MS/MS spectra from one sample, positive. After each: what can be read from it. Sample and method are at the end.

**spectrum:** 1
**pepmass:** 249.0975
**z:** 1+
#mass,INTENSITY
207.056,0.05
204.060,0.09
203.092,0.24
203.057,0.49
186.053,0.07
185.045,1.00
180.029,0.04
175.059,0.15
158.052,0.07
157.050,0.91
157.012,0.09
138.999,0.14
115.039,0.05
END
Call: Likely formula C10H16O7 ([M+H]+, ion C10H17O7+). Class: Carboxylic acids and derivatives. Estimated probability 1.00. Retention 170 s.
Ranked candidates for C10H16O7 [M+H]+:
  CCOC(=O)CC(O)(CC(=O)OCC)C(=O)O: 24%
  5-ethoxy-3-ethoxycarbonyl-3-hydroxy-5-oxopentanoic acid, CCOC(=O)CC(O)(CC(=O)O)C(=O)OCC: 13%
  2-ethoxy-2-(2-ethoxy-2-oxoethyl)butanedioic acid, CCOC(=O)CC(CC(=O)O)(OCC)C(=O)O: 4%
  something else: 59%
Peaks:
  m/z 203.092 C9H15O5+ (CH2O2 lost)
  m/z 185.045 C8H9O5+ (C2H8O2 lost)
  m/z 175.059 C7H11O5+ (C3H6O2 lost)
  m/z 157.050 C7H9O4+ (C3H8O3 lost)
  m/z 115.039 C5H7O3+

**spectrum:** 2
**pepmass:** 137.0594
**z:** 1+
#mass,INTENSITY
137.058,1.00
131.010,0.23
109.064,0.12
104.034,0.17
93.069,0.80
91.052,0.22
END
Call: Likely formula C8H8O2 ([M+H]+, ion C8H9O2+). Estimated probability 0.90. Retention 218 s.
Ranked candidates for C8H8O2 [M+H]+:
  4,5-dihydro-3H-1-benzofuran-2-one, O=C1CC2=C(C=CCC2)O1: 28%
  6,7-dihydro-3H-1-benzofuran-2-one, O=C1CC2=C(CCC=C2)O1: 13%
  o-Toluic acid, Cc1ccccc1C(=O)O: 10%
  something else: 49%
Peaks:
  m/z 137.058 C8H9O2+ (precursor)
  m/z 109.064 C7H9O+ (CO lost)
  m/z 93.069 C7H9+ (CO2 lost)

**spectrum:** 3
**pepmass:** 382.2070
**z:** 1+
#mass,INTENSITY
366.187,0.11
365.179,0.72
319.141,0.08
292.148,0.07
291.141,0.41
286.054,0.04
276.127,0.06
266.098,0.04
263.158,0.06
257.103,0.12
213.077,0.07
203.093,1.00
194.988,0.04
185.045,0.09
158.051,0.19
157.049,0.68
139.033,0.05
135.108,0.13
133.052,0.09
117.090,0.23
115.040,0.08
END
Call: Likely formula C16H28O9 ([M+NH4]+, ion C16H32NO9+). Estimated probability 0.93. Retention 243 s.
Peaks:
  m/z 365.179 C16H29O9+ (NH3 lost)
  m/z 319.141 C14H23O8+ (C2H9NO lost)
  m/z 203.093 C9H15O5+
  m/z 185.045 C8H9O5+
  m/z 157.049 C7H9O4+
  m/z 117.090 C6H13O2+

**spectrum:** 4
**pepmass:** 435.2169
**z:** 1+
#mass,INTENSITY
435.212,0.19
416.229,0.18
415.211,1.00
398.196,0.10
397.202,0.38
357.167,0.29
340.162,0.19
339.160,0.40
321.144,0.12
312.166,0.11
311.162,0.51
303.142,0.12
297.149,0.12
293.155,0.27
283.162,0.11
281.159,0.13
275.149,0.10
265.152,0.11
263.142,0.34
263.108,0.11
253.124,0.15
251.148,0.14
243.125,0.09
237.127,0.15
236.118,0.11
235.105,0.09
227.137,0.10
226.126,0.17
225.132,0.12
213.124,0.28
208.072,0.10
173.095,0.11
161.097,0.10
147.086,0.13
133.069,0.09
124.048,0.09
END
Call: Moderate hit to Triamcinolone acetonide, CC1(C)OC2CC3C4CCC5=CC(=O)C=CC5(C)C4(F)C(O)CC3(C)C2(C(=O)CO)O1; C24H31FO6 as [M+H]+. The formula is firmer than the structure. Alternative with the same formula: CC1(C)OC2CC3C4CC=C5CC(=O)C=CC5(C)C4(F)C(O)CC3(C)C2(C(=O)CO)O1. Belongs to Lipids and lipid-like molecules / Steroids and steroid derivatives. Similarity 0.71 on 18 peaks. Retention 260 s.
Peaks:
  m/z 435.212 C24H32FO6+ (precursor)
  m/z 415.211 C24H31O6+ (HF lost)
  m/z 357.167 C21H25O5+ (C3H7FO lost)
  m/z 311.162 C20H23O3+
  m/z 293.155 C17H22FO3+
  m/z 253.124 C14H18FO3+
  m/z 225.132 C9H21O6+

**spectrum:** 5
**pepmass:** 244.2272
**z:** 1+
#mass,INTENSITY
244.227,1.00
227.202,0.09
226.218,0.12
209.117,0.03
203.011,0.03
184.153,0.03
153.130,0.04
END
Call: Ion formula C14H30NO2+; adduct and structure open. Estimated probability 0.97. Retention 323 s.
Ranked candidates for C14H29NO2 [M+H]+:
  N-decyl-3-hydroxybutanamide, CCCCCCCCCCNC(=O)CC(C)O: 20%
  N-lauroylethanolamine, CCCCCCCCCCCC(=O)NCCO: 14%
  something else: 66%
Peaks:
  m/z 244.227 C14H30NO2+ (precursor)
  m/z 227.202 C14H27O2+ (NH3 lost)
  m/z 226.218 C14H28NO+ (H2O lost)

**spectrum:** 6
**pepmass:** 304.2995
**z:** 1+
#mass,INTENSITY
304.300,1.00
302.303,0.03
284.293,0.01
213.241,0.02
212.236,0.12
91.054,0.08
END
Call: Ion formula C21H38N+; adduct and structure open. Class: Benzene and substituted derivatives. Estimated probability 1.00. Retention 337 s.
Peaks:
  m/z 304.300 C21H38N+ (precursor)
  m/z 212.236 C14H30N+ (C7H8 lost)
  m/z 91.054 C7H7+

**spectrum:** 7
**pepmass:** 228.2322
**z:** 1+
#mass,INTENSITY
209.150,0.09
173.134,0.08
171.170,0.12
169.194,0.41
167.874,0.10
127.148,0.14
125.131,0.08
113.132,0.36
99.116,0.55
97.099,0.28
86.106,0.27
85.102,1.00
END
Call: Ion formula C14H30NO+; adduct and structure open. Estimated probability 1.00. Retention 394 s.
Peaks:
  m/z 169.194 C12H25+ (C2H5NO lost)
  m/z 127.148 C9H19+
  m/z 113.132 C8H17+
  m/z 99.116 C7H15+
  m/z 85.102 C6H13+

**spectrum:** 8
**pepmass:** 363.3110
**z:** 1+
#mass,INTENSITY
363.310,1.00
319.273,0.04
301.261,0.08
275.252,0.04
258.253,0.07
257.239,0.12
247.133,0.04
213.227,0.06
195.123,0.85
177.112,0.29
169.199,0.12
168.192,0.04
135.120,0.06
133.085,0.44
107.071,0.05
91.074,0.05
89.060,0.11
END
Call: Likely formula C20H42O5 ([M+H]+, ion C20H43O5+). Class: Organooxygen compounds. Estimated probability 0.89. Retention 398 s.
Ranked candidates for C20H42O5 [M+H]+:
  3,6,9,12-Tetraoxatetracosan-1-ol, CCCCCCCCCCCCOCCOCCOCCOCCO: 44%
  2-[2-[2-(2-dodecan-2-yloxyethoxy)ethoxy]ethoxy]ethanol, CCCCCCCCCCC(C)OCCOCCOCCOCCO: 7%
  something else: 49%
Peaks:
  m/z 363.310 C20H43O5+ (precursor)
  m/z 195.123 C8H19O5+
  m/z 107.071 C4H11O3+
  m/z 91.074 C4H11O2+

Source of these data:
Species: Homo sapiens
Acquired on: maXis
Preparation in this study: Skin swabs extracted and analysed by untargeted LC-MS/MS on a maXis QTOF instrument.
Material: skin swab
Clinical group: psoriasis
Dataset: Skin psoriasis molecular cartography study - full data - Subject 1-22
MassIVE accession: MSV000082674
